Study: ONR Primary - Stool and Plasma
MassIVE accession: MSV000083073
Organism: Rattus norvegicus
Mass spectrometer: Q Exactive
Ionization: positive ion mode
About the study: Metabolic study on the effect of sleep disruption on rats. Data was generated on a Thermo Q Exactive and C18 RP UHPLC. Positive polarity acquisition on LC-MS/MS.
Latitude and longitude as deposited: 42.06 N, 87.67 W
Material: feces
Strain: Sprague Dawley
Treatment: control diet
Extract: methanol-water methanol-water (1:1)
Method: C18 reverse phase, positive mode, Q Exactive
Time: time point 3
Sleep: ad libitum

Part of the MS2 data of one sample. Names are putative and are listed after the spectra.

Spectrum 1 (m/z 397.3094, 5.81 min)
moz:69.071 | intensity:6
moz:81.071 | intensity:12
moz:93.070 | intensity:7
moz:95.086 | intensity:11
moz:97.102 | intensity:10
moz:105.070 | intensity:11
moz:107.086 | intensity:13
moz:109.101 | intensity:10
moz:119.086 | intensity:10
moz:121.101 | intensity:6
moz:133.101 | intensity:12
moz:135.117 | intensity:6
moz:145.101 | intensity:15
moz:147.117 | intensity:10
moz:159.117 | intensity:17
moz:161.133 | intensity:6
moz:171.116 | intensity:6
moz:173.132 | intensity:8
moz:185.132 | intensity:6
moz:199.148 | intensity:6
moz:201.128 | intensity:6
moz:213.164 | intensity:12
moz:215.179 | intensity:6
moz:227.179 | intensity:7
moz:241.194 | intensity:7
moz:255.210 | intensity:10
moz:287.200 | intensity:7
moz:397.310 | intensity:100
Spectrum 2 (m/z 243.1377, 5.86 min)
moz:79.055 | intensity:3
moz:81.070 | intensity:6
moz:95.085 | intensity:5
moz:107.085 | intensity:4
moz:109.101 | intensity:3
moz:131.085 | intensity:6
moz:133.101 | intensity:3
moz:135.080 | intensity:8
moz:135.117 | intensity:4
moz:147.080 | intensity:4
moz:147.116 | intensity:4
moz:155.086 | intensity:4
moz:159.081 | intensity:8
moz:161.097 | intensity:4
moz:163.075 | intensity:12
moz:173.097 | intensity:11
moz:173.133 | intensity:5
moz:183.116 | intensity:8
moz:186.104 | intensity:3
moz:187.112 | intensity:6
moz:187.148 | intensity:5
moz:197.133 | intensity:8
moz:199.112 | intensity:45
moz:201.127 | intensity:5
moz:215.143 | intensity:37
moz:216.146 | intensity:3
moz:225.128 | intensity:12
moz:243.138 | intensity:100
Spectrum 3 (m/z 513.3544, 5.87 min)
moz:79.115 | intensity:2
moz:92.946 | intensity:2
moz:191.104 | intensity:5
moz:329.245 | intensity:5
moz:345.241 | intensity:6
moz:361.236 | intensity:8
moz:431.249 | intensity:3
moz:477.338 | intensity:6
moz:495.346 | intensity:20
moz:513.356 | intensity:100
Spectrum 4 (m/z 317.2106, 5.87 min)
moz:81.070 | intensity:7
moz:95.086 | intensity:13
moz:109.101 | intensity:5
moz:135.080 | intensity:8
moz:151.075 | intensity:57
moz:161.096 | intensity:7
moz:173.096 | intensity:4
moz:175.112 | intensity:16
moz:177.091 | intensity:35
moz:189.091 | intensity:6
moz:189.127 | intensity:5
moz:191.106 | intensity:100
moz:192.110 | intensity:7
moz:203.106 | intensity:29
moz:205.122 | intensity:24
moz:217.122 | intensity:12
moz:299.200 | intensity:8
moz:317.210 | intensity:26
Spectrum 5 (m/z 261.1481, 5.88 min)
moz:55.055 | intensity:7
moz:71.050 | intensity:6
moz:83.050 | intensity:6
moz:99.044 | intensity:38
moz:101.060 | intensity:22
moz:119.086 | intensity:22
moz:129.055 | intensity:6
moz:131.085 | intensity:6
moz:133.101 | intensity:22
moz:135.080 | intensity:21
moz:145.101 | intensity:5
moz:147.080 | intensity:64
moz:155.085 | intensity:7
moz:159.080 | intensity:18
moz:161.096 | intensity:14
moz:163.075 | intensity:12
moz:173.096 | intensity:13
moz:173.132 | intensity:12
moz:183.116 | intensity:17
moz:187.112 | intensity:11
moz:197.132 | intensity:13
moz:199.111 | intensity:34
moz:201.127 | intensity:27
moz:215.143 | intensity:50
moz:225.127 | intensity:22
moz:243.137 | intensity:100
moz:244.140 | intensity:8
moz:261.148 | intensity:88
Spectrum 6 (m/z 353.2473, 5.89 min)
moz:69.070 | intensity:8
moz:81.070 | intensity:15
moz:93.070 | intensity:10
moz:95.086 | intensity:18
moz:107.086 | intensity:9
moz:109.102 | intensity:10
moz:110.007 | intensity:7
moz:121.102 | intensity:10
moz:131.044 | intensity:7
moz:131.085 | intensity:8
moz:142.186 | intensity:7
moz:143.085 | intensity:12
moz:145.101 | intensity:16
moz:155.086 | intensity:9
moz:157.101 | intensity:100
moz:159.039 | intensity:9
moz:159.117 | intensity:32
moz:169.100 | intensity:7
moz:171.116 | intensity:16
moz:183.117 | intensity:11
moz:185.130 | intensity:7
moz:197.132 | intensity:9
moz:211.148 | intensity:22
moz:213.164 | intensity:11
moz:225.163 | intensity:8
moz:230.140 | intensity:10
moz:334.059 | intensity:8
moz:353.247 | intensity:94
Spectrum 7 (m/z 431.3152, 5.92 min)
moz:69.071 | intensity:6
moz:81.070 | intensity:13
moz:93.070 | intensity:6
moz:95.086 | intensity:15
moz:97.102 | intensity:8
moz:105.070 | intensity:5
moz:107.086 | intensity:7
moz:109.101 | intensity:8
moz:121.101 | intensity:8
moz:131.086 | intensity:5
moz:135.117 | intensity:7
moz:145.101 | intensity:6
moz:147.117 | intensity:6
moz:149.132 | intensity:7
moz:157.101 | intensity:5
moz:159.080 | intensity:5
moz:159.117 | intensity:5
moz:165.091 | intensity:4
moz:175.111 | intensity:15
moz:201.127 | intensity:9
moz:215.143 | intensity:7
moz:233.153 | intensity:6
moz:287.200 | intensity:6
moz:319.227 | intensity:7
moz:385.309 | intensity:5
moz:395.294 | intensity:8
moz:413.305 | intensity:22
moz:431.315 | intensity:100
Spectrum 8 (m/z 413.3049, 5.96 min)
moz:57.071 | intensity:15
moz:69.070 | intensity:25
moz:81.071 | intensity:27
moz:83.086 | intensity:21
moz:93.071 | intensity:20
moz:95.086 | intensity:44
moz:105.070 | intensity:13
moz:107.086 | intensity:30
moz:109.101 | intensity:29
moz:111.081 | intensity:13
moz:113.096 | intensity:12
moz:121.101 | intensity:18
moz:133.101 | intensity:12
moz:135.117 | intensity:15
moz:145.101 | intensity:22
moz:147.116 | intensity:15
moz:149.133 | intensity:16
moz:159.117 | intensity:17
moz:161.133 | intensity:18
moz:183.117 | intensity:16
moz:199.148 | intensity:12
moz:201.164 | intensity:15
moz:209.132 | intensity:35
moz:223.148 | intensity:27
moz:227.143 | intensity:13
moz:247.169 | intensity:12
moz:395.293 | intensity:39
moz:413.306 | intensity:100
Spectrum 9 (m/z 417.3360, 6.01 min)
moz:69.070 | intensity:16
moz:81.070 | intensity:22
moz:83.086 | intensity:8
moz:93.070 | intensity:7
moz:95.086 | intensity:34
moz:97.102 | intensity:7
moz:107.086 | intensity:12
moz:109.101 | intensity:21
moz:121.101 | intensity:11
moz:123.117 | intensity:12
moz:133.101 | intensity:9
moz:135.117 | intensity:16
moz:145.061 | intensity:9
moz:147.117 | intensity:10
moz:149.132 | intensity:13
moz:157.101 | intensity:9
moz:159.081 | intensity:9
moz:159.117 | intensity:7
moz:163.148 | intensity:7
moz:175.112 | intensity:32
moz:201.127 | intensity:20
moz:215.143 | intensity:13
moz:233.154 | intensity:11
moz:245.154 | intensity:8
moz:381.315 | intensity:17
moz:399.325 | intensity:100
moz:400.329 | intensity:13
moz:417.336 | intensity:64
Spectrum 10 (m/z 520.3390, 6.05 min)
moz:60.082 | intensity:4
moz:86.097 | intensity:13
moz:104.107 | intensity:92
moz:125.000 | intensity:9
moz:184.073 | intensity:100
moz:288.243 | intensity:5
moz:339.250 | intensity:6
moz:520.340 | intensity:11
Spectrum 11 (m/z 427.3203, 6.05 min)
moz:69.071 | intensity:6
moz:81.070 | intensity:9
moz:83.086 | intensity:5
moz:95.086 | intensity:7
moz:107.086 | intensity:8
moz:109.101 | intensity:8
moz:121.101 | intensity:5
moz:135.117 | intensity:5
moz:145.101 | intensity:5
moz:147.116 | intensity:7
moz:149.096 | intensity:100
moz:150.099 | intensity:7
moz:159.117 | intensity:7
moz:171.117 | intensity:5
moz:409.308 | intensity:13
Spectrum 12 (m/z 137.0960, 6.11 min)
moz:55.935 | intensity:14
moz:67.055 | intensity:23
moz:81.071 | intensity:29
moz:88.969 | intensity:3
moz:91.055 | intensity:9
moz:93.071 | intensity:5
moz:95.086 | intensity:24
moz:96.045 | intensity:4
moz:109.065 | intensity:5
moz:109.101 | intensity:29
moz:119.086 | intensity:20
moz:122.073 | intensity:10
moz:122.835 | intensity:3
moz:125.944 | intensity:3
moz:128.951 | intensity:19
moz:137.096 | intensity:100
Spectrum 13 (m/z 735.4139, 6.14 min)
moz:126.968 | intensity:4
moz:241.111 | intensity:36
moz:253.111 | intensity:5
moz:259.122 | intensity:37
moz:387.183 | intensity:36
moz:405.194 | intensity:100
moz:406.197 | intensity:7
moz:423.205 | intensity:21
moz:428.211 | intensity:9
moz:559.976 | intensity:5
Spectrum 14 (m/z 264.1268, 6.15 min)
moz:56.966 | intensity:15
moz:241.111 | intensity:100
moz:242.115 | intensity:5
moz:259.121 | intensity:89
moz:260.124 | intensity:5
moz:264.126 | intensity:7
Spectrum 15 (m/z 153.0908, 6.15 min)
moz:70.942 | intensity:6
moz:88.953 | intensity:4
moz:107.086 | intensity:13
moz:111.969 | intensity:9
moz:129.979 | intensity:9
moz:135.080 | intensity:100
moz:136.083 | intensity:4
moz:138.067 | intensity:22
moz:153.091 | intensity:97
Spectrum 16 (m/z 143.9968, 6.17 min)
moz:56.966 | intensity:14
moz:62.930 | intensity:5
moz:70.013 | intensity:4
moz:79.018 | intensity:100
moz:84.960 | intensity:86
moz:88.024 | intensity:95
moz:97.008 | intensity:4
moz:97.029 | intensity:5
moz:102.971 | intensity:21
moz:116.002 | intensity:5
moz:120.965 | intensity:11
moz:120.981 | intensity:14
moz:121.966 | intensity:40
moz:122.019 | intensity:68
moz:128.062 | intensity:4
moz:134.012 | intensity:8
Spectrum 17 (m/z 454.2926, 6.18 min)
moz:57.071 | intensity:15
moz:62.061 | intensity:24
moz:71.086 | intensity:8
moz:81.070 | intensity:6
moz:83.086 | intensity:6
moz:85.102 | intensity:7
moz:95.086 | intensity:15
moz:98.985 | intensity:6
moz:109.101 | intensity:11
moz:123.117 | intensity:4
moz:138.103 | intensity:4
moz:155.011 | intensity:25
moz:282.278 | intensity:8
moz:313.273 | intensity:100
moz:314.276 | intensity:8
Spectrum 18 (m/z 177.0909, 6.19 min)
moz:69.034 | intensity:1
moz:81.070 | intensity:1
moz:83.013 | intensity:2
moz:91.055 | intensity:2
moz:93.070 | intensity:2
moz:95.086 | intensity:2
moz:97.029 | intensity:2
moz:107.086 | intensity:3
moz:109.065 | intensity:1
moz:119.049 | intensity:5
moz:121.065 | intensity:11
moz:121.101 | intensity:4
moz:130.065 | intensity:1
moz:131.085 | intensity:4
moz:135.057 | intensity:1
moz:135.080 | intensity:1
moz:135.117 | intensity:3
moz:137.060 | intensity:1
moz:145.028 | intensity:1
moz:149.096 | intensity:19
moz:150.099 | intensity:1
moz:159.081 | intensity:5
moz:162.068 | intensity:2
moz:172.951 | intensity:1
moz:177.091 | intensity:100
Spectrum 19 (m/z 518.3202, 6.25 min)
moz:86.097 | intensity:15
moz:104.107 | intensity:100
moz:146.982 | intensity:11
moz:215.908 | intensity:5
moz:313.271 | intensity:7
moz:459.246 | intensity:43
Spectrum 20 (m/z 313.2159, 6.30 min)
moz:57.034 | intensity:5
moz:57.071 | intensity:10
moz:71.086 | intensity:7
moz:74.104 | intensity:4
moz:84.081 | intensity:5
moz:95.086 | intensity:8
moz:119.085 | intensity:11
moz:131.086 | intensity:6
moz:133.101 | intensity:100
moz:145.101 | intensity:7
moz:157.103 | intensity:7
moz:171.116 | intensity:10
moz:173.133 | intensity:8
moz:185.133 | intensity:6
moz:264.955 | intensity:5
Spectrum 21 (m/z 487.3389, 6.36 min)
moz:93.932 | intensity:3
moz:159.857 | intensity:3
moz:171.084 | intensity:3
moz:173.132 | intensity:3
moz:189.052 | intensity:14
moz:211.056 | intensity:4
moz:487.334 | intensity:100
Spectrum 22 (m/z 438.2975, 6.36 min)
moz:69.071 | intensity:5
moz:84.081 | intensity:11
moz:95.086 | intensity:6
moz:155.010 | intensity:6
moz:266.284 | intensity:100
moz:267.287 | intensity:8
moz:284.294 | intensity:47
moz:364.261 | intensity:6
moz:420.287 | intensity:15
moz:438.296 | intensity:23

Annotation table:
1 (397.3094): Composition C27H41O2+; not identified further. Likely class: Steroids and steroid derivatives. Confidence 1.00.
Fragment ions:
69.071 C5H9+
81.071 C6H9+
93.070 C7H9+
95.086 C7H11+
97.102 C7H13+
105.070 C8H9+
107.086 C8H11+
109.101 C8H13+
119.086 C9H11+
121.101 C9H13+
133.101 C10H13+
135.117 C10H15+
145.101 C11H13+
147.117 C11H15+
159.117 C12H15+
161.133 C12H17+
171.116 C13H15+
173.132 C13H17+
185.132 C14H17+
199.148 C15H19+ loss of C12H22O2
201.128 C14H17O+ loss of C13H24O
213.164 C16H21+ loss of C11H20O2
215.179 C16H23+ loss of C11H18O2
255.210 C19H27+ loss of C8H14O2
397.310 C27H41O2+ precursor
2 (243.1377): Composition C16H19O2+; not identified further.
Fragment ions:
79.055 C6H7+ loss of C10H12O2
81.070 C6H9+ loss of C10H10O2
95.085 C7H11+ loss of C9H8O2
107.085 C8H11+ loss of C8H8O2
109.101 C8H13+ loss of C8H6O2
131.085 C10H11+ loss of C6H8O2
133.101 C10H13+ loss of C6H6O2
135.080 C9H11O+ loss of C7H8O
135.117 C10H15+ loss of C6H4O2
147.080 C10H11O+ loss of C6H8O
147.116 C11H15+ loss of C5H4O2
155.086 C12H11+ loss of C4H8O2
159.081 C11H11O+ loss of C5H8O
161.097 C11H13O+ loss of C5H6O
163.075 C10H11O2+ loss of C6H8
173.097 C12H13O+ loss of C4H6O
173.133 C13H17+ loss of C3H2O2
183.116 C14H15+ loss of C2H4O2
187.112 C13H15O+ loss of C3H4O
187.148 C14H19+ loss of C2O2
197.133 C15H17+ loss of CH2O2
199.112 C14H15O+ loss of C2H4O
215.143 C15H19O+ loss of CO
225.128 C16H17O+ loss of H2O
243.138 C16H19O2+ precursor
3 (513.3544): Ion C30H50NaO5+, likely [M+Na]+ of C30H50O5; structure open. Likely class: Prenol lipids.
Fragment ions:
191.104 C10H16NaO2+
329.245 C20H34NaO2+ loss of C10H16O3
345.241 C20H34NaO3+ loss of C10H16O2
361.236 C20H34NaO4+ loss of C10H16O
495.346 C30H48NaO4+ loss of H2O
513.356 C30H50NaO5+ precursor
4 (317.2106): Composition C20H29O3+; not identified further.
Fragment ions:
81.070 C6H9+
95.086 C7H11+
109.101 C8H13+
135.080 C9H11O+ loss of C11H18O2
151.075 C9H11O2+ loss of C11H18O
161.096 C11H13O+ loss of C9H16O2
173.096 C12H13O+ loss of C8H16O2
175.112 C12H15O+ loss of C8H14O2
177.091 C11H13O2+ loss of C9H16O
189.091 C12H13O2+ loss of C8H16O
189.127 C13H17O+ loss of C7H12O2
191.106 C12H15O2+ loss of C8H14O
203.106 C13H15O2+ loss of C7H14O
205.122 C13H17O2+ loss of C7H12O
217.122 C14H17O2+ loss of C6H12O
299.200 C20H27O2+ loss of H2O
317.210 C20H29O3+ precursor
5 (261.1481): Ion C16H21O3+, likely [M+H]+ of C16H20O3; structure open.
Structure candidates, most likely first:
CC(O)C=CC1C=CC(=O)C1=CCCCCCC(=O)O as [M+H-H2O]+ 0.06
CC=CCC1C=CC(=O)C1=CCC1CCCC(=O)O1 as [M+H]+ 0.05
something else 0.89
Fragment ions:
55.055 C4H7+
71.050 C4H7O+ loss of C12H14O2
83.050 C5H7O+ loss of C11H14O2
99.044 C5H7O2+ loss of C11H14O
101.060 C5H9O2+ loss of C11H12O
119.086 C9H11+ loss of C7H10O3
129.055 C6H9O3+ loss of C10H12
131.085 C10H11+ loss of C6H10O3
133.101 C10H13+ loss of C6H8O3
135.080 C9H11O+ loss of C7H10O2
145.101 C11H13+ loss of C5H8O3
147.080 C10H11O+ loss of C6H10O2
155.085 C12H11+ loss of C4H10O3
159.080 C11H11O+ loss of C5H10O2
161.096 C11H13O+ loss of C5H8O2
163.075 C10H11O2+ loss of C6H10O
173.096 C12H13O+ loss of C4H8O2
173.132 C13H17+ loss of C3H4O3
183.116 C14H15+ loss of C2H6O3
187.112 C13H15O+ loss of C3H6O2
197.132 C15H17+ loss of CH2O2 + H2O
199.111 C14H15O+ loss of C2H6O2
201.127 C14H17O+ loss of C2H4O2
215.143 C15H19O+ loss of CH2O2
225.127 C16H17O+ loss of 2 H2O
243.137 C16H19O2+ loss of H2O
261.148 C16H21O3+ precursor
6 (353.2473): Composition C24H33O2+; not identified further. Likely class: Steroids and steroid derivatives. Confidence 0.99.
Fragment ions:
69.070 C5H9+
81.070 C6H9+
93.070 C7H9+
95.086 C7H11+
107.086 C8H11+
109.102 C8H13+
121.102 C9H13+
131.085 C10H11+
143.085 C11H11+
145.101 C11H13+
155.086 C12H11+ loss of C12H22O2
157.101 C12H13+ loss of C12H20O2
159.117 C12H15+ loss of C12H18O2
171.116 C13H15+ loss of C11H18O2
183.117 C14H15+ loss of C10H18O2
197.132 C15H17+ loss of C9H16O2
211.148 C16H19+ loss of C8H14O2
213.164 C16H21+ loss of C8H12O2
353.247 C24H33O2+ precursor
7 (431.3152): Ion C27H43O4+, likely [M+H]+ of C27H42O4; structure open. Likely class: Steroids and steroid derivatives. Confidence 0.82.
Structure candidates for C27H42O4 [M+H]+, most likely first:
3beta-hydroxycholest-5-en-7-one-26-oate, CC(CCCC(C)C1CCC2C3C(=O)C=C4CC(O)CCC4(C)C3CCC12C)C(=O)O 0.42
CC(CCCC(C)C1CCC2C3CCC4CC(=O)C=C(O)C4(C)C3CCC12C)C(=O)O 0.03
something else 0.55
Fragment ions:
69.071 C5H9+
81.070 C6H9+
93.070 C7H9+
95.086 C7H11+
97.102 C7H13+
105.070 C8H9+
107.086 C8H11+
109.101 C8H13+
121.101 C9H13+
131.086 C10H11+
135.117 C10H15+
145.101 C11H13+
147.117 C11H15+
149.132 C11H17+
157.101 C12H13+
159.080 C11H11O+
159.117 C12H15+
165.091 C10H13O2+
175.111 C12H15O+
201.127 C14H17O+
215.143 C15H19O+
233.153 C15H21O2+ loss of C12H22O2
287.200 C19H27O2+ loss of C8H16O2
319.227 C20H31O3+ loss of C7H12O
395.294 C27H39O2+ loss of 2 H2O
413.305 C27H41O3+ loss of H2O
431.315 C27H43O4+ precursor
8 (413.3049): Composition C27H41O3+; not identified further. Confidence 1.00. Possibly an in-source product of 7.
Fragment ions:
57.071 C4H9+
69.070 C5H9+
81.071 C6H9+
83.086 C6H11+
93.071 C7H9+
95.086 C7H11+
105.070 C8H9+
107.086 C8H11+
109.101 C8H13+
111.081 C7H11O+
113.096 C7H13O+
121.101 C9H13+
133.101 C10H13+
135.117 C10H15+
145.101 C11H13+
147.116 C11H15+
149.133 C11H17+
159.117 C12H15+
161.133 C12H17+
183.117 C14H15+
199.148 C15H19+
201.164 C15H21+
209.132 C16H17+
223.148 C17H19+ loss of C10H22O3
227.143 C16H19O+ loss of C11H22O2
247.169 C16H23O2+ loss of C11H18O
413.306 C27H41O3+ precursor
9 (417.3360): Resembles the [M+H-H2O]+ spectrum of cholestan-6-oxo-3,5-diol (LMST01010126) (CC(C)CCCC(C)C1CCC2C3CC(=O)C4(O)CC(O)CCC4(C)C3CCC12C, m/z 401.3414); the precursor differs by +O. That gives C27H45O3+. Probably an extra oxygen (hydroxylated or oxidized form); the site is not known. The link is tentative.
Fragment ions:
69.070 C5H9+
81.070 C6H9+
83.086 C6H11+
93.070 C7H9+
95.086 C7H11+
97.102 C7H13+
107.086 C8H11+
109.101 C8H13+
121.101 C9H13+
123.117 C9H15+
133.101 C10H13+
135.117 C10H15+
147.117 C11H15+
149.132 C11H17+
157.101 C12H13+
159.081 C11H11O+
159.117 C12H15+
163.148 C12H19+
175.112 C12H15O+
201.127 C14H17O+
215.143 C15H19O+
381.315 C27H41O+ loss of 2 H2O
399.325 C27H43O2+ loss of H2O
417.336 C27H45O3+ precursor
10 (520.3390): Level 3: LPC 18:2 | C26H50NO7P | [M+H]+.
Fragment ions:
60.082 C3H10N+
86.097 C5H12N+
104.107 C5H14NO+
125.000 C2H6O4P+
184.073 C5H15NO4P+
520.340 C26H51NO7P+ precursor
11 (427.3203): Composition C28H43O3+; not identified further. Confidence 1.00.
Fragment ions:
69.071 C5H9+
81.070 C6H9+
83.086 C6H11+
95.086 C7H11+
107.086 C8H11+
109.101 C8H13+
121.101 C9H13+
135.117 C10H15+
145.101 C11H13+
147.116 C11H15+
149.096 C10H13O+
159.117 C12H15+
171.117 C13H15+
12 (137.0960): Composition C9H13O+; not identified further. Confidence 1.00.
Fragment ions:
67.055 C5H7+ loss of C4H6O
81.071 C6H9+ loss of C3H4O
91.055 C7H7+ loss of C2H6O
93.071 C7H9+ loss of C2H4O
95.086 C7H11+ loss of C2H2O
109.065 C7H9O+ loss of C2H4
109.101 C8H13+ loss of CO
119.086 C9H11+ loss of H2O
122.073 C8H10O+•
137.096 C9H13O+ precursor
13 (735.4139): No confident match or formula.
14 (264.1268): Unknown.
15 (153.0908): Composition C9H13O2+; not identified further.
Fragment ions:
107.086 C8H11+ loss of CH2O2
135.080 C9H11O+ loss of H2O
138.067 C8H10O2+•
153.091 C9H13O2+ precursor
16 (143.9968): No confident match or formula.
17 (454.2926): LPE 16:0, C21H44NO7P, [M+H]+; lysophosphatidylethanolamine by its class-specific fragments.
Fragment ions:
57.071 C4H9+
62.061 C2H8NO+
71.086 C5H11+
81.070 C6H9+
83.086 C6H11+
85.102 C6H13+
95.086 C7H11+
98.985 H4O4P+
109.101 C8H13+
123.117 C9H15+
155.011 C3H8O5P+
313.273 C19H37O3+ loss of C2H8NO4P
18 (177.0909): Composition C11H13O2+; not identified further. Confidence 1.00.
Fragment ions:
69.034 C4H5O+ loss of C7H8O
81.070 C6H9+ loss of C5H4O2
83.013 C4H3O2+ loss of C7H10
91.055 C7H7+ loss of C4H6O2
93.070 C7H9+ loss of C4H4O2
95.086 C7H11+ loss of C4H2O2
97.029 C5H5O2+ loss of C6H8
107.086 C8H11+ loss of C3H2O2
109.065 C7H9O+ loss of C4H4O
119.049 C8H7O+ loss of C3H6O
121.065 C8H9O+ loss of C3H4O
121.101 C9H13+ loss of C2O2
131.085 C10H11+ loss of CH2O2
135.080 C9H11O+ loss of C2H2O
137.060 C8H9O2+ loss of C3H4
149.096 C10H13O+ loss of CO
159.081 C11H11O+ loss of H2O
177.091 C11H13O2+ precursor
19 (518.3202): Lipid LPC 16:0 (C24H50NO7P, [M+Na]+), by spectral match. (lysophosphatidylcholine).
Fragment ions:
86.097 C5H12N+
104.107 C5H14NO+
146.982 C2H5NaO4P+
20 (313.2159): Composition C21H29O2+; not identified further.
Structure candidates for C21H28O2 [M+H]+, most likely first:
CC(=O)OC1CCC2C3CCc4cc(C)ccc4C3CCC12C 0.12
CC(=O)OC1CCC2C3CCc4c(C)cccc4C3CCC12C 0.08
something else 0.80
Fragment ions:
57.034 C3H5O+
57.071 C4H9+
71.086 C5H11+
95.086 C7H11+
119.085 C9H11+ loss of C12H18O2
131.086 C10H11+ loss of C11H18O2
133.101 C10H13+ loss of C11H16O2
145.101 C11H13+ loss of C10H16O2
171.116 C13H15+ loss of C8H14O2
173.133 C13H17+ loss of C8H12O2
185.133 C14H17+ loss of C7H12O2
21 (487.3389): No annotation.
22 (438.2975): LPE O-16:1, C21H44NO6P, [M+H]+ (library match). Belongs to ether lysophosphatidylethanolamine.
Fragment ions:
84.081 C5H10N+
95.086 C7H11+
266.284 C18H36N+ loss of C3H9O6P
284.294 C18H38NO+ loss of C3H7O5P
364.261 C18H39NO4P+ loss of C3H6O2
420.287 C21H43NO5P+ loss of H2O
438.296 C21H45NO6P+ precursor
